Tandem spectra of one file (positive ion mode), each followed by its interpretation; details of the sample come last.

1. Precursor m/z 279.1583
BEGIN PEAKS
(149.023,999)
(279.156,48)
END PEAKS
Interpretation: Ion C16H23O4+, likely [M+H]+ of C16H22O4; structure open. Elutes at 32.2 min.
Possible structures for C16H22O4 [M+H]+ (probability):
- Octyl hydrogen phthalate, CCCCCCCCOC(=O)c1ccccc1C(=O)O (0.25)
- Diisobutyl phthalate, CC(C)COC(=O)c1ccccc1C(=O)OCC(C)C (0.06)
- Dibutyl phthalate, CCCCOC(=O)c1ccccc1C(=O)OCCCC (0.06)
- not listed (0.63)
Annotated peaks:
- 279.156 C16H23O4+ (precursor)
- 149.023 C8H5O3+

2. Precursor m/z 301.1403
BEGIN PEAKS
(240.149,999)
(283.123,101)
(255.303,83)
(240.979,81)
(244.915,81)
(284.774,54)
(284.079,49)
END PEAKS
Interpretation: Ion C16H22NaO4+, likely [M+Na]+ of C16H22O4; structure open. This ion alone may not settle the call. Elutes at 9.8 min.
Annotated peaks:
- 240.149 C15H21NaO+•

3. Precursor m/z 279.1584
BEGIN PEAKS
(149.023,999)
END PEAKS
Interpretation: Ion C16H23O4+, likely [M+H]+ of C16H22O4; structure open. Likely class: Benzene and substituted derivatives. Elutes at 32.4 min.
Possible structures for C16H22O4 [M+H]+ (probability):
- Diisobutyl phthalate, CC(C)COC(=O)c1ccccc1C(=O)OCC(C)C (0.26)
- Octyl hydrogen phthalate, CCCCCCCCOC(=O)c1ccccc1C(=O)O (0.07)
- Dibutyl phthalate, CCCCOC(=O)c1ccccc1C(=O)OCCCC (0.06)
- not listed (0.61)
Annotated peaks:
- 149.023 C8H5O3+

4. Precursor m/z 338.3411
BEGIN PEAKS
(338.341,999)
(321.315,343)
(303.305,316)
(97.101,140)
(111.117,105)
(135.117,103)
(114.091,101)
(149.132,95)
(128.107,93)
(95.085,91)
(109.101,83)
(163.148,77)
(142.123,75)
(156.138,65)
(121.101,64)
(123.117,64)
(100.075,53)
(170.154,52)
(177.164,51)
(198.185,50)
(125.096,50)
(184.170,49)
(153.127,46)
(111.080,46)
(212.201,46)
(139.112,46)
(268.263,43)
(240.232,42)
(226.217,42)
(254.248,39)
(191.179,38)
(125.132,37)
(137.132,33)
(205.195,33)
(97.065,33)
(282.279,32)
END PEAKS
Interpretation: C22H43NO, seen as [M+H]+: FA 22:1 amide. Double-bond position and branching are not determined. Elutes at 13.8 min.
Annotated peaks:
- 338.341 C22H44NO+ (precursor)
- 321.315 C22H41O+ (NH3 lost)
- 303.305 C22H39+ (H2O + NH3 lost)
- 282.279 C18H36NO+ (C4H8 lost)
- 268.263 C17H34NO+ (C5H10 lost)
- 254.248 C16H32NO+ (C6H12 lost)
- 240.232 C15H30NO+ (C7H14 lost)
- 226.217 C14H28NO+
- 212.201 C13H26NO+
- 198.185 C12H24NO+
- 184.170 C11H22NO+
- 177.164 C13H21+
- 170.154 C10H20NO+
- 163.148 C12H19+
- 156.138 C9H18NO+
- 153.127 C10H17O+
- 149.132 C11H17+
- 142.123 C8H16NO+
- 139.112 C9H15O+
- 137.132 C10H17+
- 135.117 C10H15+
- 128.107 C7H14NO+
- 125.132 C9H17+
- 123.117 C9H15+
- 121.101 C9H13+
- 114.091 C6H12NO+
- 111.117 C8H15+
- 109.101 C8H13+
- 97.101 C7H13+

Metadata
MS platform: LTQ Velos ETD
Sample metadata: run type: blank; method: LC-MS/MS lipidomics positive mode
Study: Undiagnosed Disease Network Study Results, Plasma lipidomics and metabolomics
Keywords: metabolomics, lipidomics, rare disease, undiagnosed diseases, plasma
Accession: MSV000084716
